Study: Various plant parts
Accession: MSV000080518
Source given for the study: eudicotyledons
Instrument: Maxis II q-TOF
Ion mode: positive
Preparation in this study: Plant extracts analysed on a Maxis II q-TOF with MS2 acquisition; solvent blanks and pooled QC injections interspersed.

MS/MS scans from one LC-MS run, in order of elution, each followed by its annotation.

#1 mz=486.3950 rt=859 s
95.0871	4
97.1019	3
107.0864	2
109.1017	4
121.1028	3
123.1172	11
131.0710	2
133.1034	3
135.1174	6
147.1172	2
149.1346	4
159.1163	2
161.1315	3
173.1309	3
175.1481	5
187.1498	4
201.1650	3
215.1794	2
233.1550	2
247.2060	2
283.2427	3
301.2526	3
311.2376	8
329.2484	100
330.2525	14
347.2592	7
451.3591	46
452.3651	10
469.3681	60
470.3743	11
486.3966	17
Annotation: Likely formula C31H48O3 ([M+NH4]+, ion C31H52NO3+).
Peak assignments: 187.1498: C14H19+ | 311.2376: C22H31O+ | 329.2484: C22H33O2+ | 347.2592: C22H35O3+ | 451.3591: C31H47O2+ (loss of H2O + NH3) | 469.3681: C31H49O3+ (loss of NH3) | 486.3966: C31H52NO3+ (precursor)

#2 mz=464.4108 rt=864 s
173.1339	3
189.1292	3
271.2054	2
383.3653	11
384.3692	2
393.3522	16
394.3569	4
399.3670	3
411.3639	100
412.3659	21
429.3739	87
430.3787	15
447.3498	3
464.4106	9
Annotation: Likely formula C29H50O3 ([M+NH4]+, ion C29H54NO3+).
Peak assignments: 393.3522: C29H45+ (loss of H9NO3) | 411.3639: C29H47O+ (loss of 2 H2O + NH3) | 429.3739: C29H49O2+ (loss of H2O + NH3) | 464.4106: C29H54NO3+ (precursor)

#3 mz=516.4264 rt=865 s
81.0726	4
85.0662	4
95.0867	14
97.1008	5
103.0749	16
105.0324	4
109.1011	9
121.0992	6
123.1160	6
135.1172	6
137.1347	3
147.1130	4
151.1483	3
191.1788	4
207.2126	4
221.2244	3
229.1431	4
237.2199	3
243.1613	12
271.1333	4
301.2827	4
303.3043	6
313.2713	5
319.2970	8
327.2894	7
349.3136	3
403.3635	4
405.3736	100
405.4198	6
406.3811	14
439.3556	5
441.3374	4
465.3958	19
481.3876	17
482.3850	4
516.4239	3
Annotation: Likely formula C29H54O6 ([M+NH4]+, ion C29H58NO6+).
Peak assignments: 95.0867: C7H11+ | 97.1008: C7H13+ | 103.0749: C5H11O2+ | 109.1011: C8H13+ | 243.1613: C13H23O4+ | 327.2894: C20H39O3+ | 405.3736: C27H49O2+ | 481.3876: C29H53O5+ (loss of H2O + NH3) | 516.4239: C29H58NO6+ (precursor)

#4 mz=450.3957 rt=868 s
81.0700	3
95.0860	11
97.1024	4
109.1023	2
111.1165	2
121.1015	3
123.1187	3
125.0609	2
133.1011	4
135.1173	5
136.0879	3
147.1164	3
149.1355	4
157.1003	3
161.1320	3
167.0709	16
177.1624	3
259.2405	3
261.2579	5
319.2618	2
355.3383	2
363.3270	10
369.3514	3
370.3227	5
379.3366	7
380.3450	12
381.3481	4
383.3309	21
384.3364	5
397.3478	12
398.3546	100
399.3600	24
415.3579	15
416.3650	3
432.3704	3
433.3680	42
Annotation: Ion formula C28H52NO3+; adduct and structure open.
Peak assignments: 95.0860: C7H11+ | 167.0709: C9H11O3+ | 261.2579: C19H33+ | 363.3270: C24H43O2+ (loss of C4H9NO) | 379.3366: C28H43+ (loss of H9NO3) | 380.3450: C28H44+• | 383.3309: C27H43O+ (loss of CH9NO2) | 397.3478: C28H45O+ (loss of 2 H2O + NH3) | 398.3546: C28H46O+• | 415.3579: C28H47O2+ (loss of H2O + NH3) | 433.3680: C28H49O3+ (loss of NH3)

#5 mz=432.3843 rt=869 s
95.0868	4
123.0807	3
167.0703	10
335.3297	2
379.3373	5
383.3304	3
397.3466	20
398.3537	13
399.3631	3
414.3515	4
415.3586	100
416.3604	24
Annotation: Ion formula C28H50NO2+; adduct and structure open.
Peak assignments: 95.0868: C7H11+ | 379.3373: C28H43+ (loss of 2 H2O + NH3) | 397.3466: C28H45O+ (loss of H2O + NH3) | 398.3537: C28H46O+• | 415.3586: C28H47O2+ (loss of NH3)

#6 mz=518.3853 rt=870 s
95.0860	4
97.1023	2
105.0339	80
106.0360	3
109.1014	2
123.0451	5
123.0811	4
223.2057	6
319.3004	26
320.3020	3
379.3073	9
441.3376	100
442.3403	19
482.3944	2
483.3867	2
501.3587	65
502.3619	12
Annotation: Likely formula C31H48O5 ([M+NH4]+, ion C31H52NO5+).
Peak assignments: 95.0860: C7H11+ | 105.0339: C7H5O+ | 123.0451: C7H7O2+ | 223.2057: C15H27O+ | 319.3004: C22H39O+ | 441.3376: C29H45O3+ (loss of C2H7NO2) | 501.3587: C31H49O5+ (loss of NH3)

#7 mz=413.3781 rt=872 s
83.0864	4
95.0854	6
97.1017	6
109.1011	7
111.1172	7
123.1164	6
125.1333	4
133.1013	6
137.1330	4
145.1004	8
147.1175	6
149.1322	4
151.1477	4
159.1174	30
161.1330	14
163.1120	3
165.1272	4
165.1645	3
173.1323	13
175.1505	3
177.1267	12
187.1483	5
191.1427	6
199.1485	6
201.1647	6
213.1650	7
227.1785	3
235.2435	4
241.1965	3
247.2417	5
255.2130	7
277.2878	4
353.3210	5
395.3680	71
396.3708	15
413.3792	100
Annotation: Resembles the [M+H-H2O]+ spectrum of 7alpha-Hydroxycholesterol (CC(C)CCCC(C)C1CCC2C3C(O)C=C4CC(O)CCC4(C)C3CCC12C, m/z 385.3465); the precursor differs by +C2H4. That gives C29H49O+. The formula is firmer than the structure.
Peak assignments: 83.0864: C6H11+ | 95.0854: C7H11+ | 97.1017: C7H13+ | 109.1011: C8H13+ | 111.1172: C8H15+ | 125.1333: C9H17+ | 137.1330: C10H17+ | 151.1477: C11H19+ | 163.1120: C11H15O+ | 165.1272: C11H17O+ | 165.1645: C12H21+ | 173.1323: C13H17+ | 187.1483: C14H19+ | 191.1427: C13H19O+ | 199.1485: C15H19+ | 201.1647: C15H21+ | 213.1650: C16H21+ | 235.2435: C17H31+ | 241.1965: C18H25+ | 247.2417: C18H31+ | 255.2130: C19H27+ | 353.3210: C26H41+ (loss of C3H8O) | 395.3680: C29H47+ (loss of H2O) | 413.3792: C29H49O+ (precursor)

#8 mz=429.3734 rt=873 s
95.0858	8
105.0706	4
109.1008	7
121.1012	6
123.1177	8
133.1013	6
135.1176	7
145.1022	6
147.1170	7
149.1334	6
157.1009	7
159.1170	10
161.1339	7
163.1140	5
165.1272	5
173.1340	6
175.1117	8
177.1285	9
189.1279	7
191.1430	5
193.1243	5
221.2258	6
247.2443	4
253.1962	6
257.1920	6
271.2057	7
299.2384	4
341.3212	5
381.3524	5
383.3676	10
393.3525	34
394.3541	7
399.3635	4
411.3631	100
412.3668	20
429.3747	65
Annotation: Likely formula C29H48O2 ([M+H]+, ion C29H49O2+).
Structure candidates for C29H48O2 [M+H]+, most likely first: CCC(CCC(C)C1CCC2C3C(=O)C=C4CC(O)CCC4(C)C3CCC12C)C(C)C (0.11) | CCC(CCC(C)C1CCC2C3C(C=O)=C4CC(O)CCC4(C)C3CCC12C)C(C)C (0.08) | Stigmastane-3,6-dione, CCC(CCC(C)C1CCC2C3CC(=O)C4CC(=O)CCC4(C)C3CCC12C)C(C)C (0.04) | not listed (0.77)
Peak assignments: 95.0858: C7H11+ | 105.0706: C8H9+ | 109.1008: C8H13+ | 145.1022: C11H13+ | 157.1009: C12H13+ | 165.1272: C11H17O+ | 173.1340: C13H17+ | 175.1117: C12H15O+ | 177.1285: C12H17O+ | 189.1279: C13H17O+ | 191.1430: C13H19O+ | 193.1243: C12H17O2+ | 221.2258: C16H29+ | 247.2443: C18H31+ | 257.1920: C18H25O+ | 271.2057: C19H27O+ | 299.2384: C21H31O+ | 341.3212: C25H41+ (loss of C4H8O2) | 381.3524: C28H45+ (loss of CH4O2) | 383.3676: C28H47+ (loss of CH2O2) | 393.3525: C29H45+ (loss of 2 H2O) | 399.3635: C28H47O+ (loss of CH2O) | 411.3631: C29H47O+ (loss of H2O) | 429.3747: C29H49O2+ (precursor)

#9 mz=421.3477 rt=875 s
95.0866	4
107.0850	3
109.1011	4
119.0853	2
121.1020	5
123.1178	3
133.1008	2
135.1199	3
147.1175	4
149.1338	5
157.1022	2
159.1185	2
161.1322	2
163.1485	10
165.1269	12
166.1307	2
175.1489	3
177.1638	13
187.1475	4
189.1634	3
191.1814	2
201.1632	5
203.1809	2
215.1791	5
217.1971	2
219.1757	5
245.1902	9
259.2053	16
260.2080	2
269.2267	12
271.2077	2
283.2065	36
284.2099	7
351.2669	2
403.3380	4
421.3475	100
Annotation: Ion formula C30H45O+; adduct and structure open.
Peak assignments: 95.0866: C7H11+ | 107.0850: C8H11+ | 109.1011: C8H13+ | 119.0853: C9H11+ | 157.1022: C12H13+ | 165.1269: C11H17O+ | 177.1638: C13H21+ | 189.1634: C14H21+ | 191.1814: C14H23+ | 203.1809: C15H23+ | 215.1791: C16H23+ | 217.1971: C16H25+ | 219.1757: C15H23O+ | 245.1902: C17H25O+ | 259.2053: C18H27O+ | 269.2267: C20H29+ | 271.2077: C19H27O+ | 283.2065: C20H27O+ | 403.3380: C30H43+ (loss of H2O) | 421.3475: C30H45O+ (precursor)

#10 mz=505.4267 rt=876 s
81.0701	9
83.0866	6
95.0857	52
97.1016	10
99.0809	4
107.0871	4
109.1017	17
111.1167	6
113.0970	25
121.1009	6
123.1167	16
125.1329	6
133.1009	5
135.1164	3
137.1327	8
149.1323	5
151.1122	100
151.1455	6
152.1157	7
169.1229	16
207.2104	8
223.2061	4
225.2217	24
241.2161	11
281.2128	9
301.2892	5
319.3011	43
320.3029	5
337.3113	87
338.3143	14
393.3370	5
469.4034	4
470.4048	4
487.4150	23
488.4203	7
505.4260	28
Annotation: Tentative composition C32H57O4+.
Peak assignments: 81.0701: C6H9+ | 83.0866: C6H11+ | 95.0857: C7H11+ | 97.1016: C7H13+ | 99.0809: C6H11O+ | 109.1017: C8H13+ | 111.1167: C8H15+ | 113.0970: C7H13O+ | 125.1329: C9H17+ | 137.1327: C10H17+ | 151.1122: C10H15O+ | 169.1229: C10H17O2+ | 207.2104: C15H27+ | 225.2217: C15H29O+ | 241.2161: C15H29O2+ | 281.2128: C17H29O3+ | 301.2892: C22H37+ | 319.3011: C22H39O+ | 337.3113: C22H41O2+ | 393.3370: C25H45O3+ | 487.4150: C32H55O3+ (loss of H2O) | 505.4260: C32H57O4+ (precursor)

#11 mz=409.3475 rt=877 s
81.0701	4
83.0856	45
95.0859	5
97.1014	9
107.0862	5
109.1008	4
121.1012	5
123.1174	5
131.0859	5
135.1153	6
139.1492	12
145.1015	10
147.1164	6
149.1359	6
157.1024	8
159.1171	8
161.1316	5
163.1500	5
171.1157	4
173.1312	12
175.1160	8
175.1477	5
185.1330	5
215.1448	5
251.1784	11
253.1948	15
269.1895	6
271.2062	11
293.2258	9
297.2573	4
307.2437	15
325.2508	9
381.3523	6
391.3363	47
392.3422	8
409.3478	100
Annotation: Ion formula C29H45O+; adduct and structure open. Likely class: Steroids and steroid derivatives.
Peak assignments: 81.0701: C6H9+ | 83.0856: C6H11+ | 95.0859: C7H11+ | 97.1014: C7H13+ | 107.0862: C8H11+ | 109.1008: C8H13+ | 131.0859: C10H11+ | 139.1492: C10H19+ | 145.1015: C11H13+ | 157.1024: C12H13+ | 185.1330: C14H17+ | 215.1448: C15H19O+ | 253.1948: C19H25+ | 269.1895: C19H25O+ | 271.2062: C19H27O+ | 293.2258: C22H29+ | 297.2573: C22H33+ | 307.2437: C23H31+ | 381.3523: C28H45+ (loss of CO) | 391.3363: C29H43+ (loss of H2O) | 409.3478: C29H45O+ (precursor)

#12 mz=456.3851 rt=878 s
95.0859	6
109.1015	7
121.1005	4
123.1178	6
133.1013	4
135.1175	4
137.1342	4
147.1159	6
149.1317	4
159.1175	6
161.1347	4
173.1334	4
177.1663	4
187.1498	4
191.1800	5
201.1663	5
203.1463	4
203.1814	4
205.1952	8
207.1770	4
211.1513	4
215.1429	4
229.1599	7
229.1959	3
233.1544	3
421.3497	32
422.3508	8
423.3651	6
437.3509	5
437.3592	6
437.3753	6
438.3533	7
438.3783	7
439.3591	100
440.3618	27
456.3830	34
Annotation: Likely formula C30H46O2 ([M+NH4]+, ion C30H50NO2+).
Peak assignments: 95.0859: C7H11+ | 109.1015: C8H13+ | 191.1800: C14H23+ | 205.1952: C15H25+ | 215.1429: C15H19O+ | 229.1599: C16H21O+ | 421.3497: C30H45O+ (loss of H2O + NH3) | 439.3591: C30H47O2+ (loss of NH3) | 456.3830: C30H50NO2+ (precursor)
